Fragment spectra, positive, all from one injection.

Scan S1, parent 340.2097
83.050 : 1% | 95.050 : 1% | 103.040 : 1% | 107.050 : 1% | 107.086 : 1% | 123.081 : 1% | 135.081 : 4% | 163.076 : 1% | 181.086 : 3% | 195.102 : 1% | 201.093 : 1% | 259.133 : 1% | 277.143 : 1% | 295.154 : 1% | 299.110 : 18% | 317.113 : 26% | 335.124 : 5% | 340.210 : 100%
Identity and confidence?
Not annotated. It comes off at 411 s.

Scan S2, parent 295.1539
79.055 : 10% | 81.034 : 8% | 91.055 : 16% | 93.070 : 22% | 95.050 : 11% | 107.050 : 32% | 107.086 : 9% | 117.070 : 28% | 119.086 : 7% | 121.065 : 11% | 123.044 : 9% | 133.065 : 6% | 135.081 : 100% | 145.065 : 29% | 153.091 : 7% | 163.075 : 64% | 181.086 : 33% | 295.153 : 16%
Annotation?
Composition C16H23O5+; not identified further. It comes off at 408 s.
Peaks: 295.153 C16H23O5+ precursor; 181.086 C10H13O3+ (loss of C6H10O2); 163.075 C10H11O2+ (loss of C6H12O3); 153.091 C9H13O2+ (loss of C7H10O3); 145.065 C10H9O+ (loss of C6H14O4); 135.081 C9H11O+ (loss of C7H12O4); 133.065 C9H9O+ (loss of C7H14O4); 123.044 C7H7O2+ (loss of C9H16O3); 121.065 C8H9O+ (loss of C8H14O4); 119.086 C9H11+ (loss of C7H12O5); 117.070 C9H9+ (loss of C7H14O5); 107.086 C8H11+ (loss of C8H12O5); 107.050 C7H7O+ (loss of C9H16O4); 95.050 C6H7O+; 93.070 C7H9+; 91.055 C7H7+; 81.034 C5H5O+; 79.055 C6H7+

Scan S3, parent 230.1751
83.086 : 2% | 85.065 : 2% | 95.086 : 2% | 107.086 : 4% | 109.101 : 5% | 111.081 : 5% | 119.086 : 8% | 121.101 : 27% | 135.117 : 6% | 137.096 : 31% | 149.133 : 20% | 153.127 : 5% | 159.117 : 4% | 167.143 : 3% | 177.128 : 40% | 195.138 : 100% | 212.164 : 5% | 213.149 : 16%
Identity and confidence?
Ion C12H24NO3+, likely [M+NH4]+ of C12H20O3; structure open. Class: Lactones. It comes off at 412 s.
Peaks: 213.149 C12H21O3+ (loss of NH3); 212.164 C12H22NO2+ (loss of H2O); 195.138 C12H19O2+ (loss of H2O + NH3); 177.128 C12H17O+ (loss of 2 H2O + NH3); 159.117 C12H15+ (loss of H9NO3); 153.127 C10H17O+ (loss of C2H7NO2); 149.133 C11H17+ (loss of CH7NO3); 137.096 C9H13O+ (loss of C3H11NO2); 135.117 C10H15+ (loss of C2H9NO3); 121.101 C9H13+ (loss of C3H11NO3); 119.086 C9H11+ (loss of C3H13NO3); 111.081 C7H11O+ (loss of C5H13NO2); 109.101 C8H13+ (loss of C4H11NO3)

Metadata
Sample origin: Pseudo-nitzschia antarctica
Instrument: Q Exactive
Sample: material: cell extract; method: Q Exactive, positive mode, top5 DDA; extract: 20% methanol
Title: Pseudonitzschia Cell Extracts 191228
MassIVE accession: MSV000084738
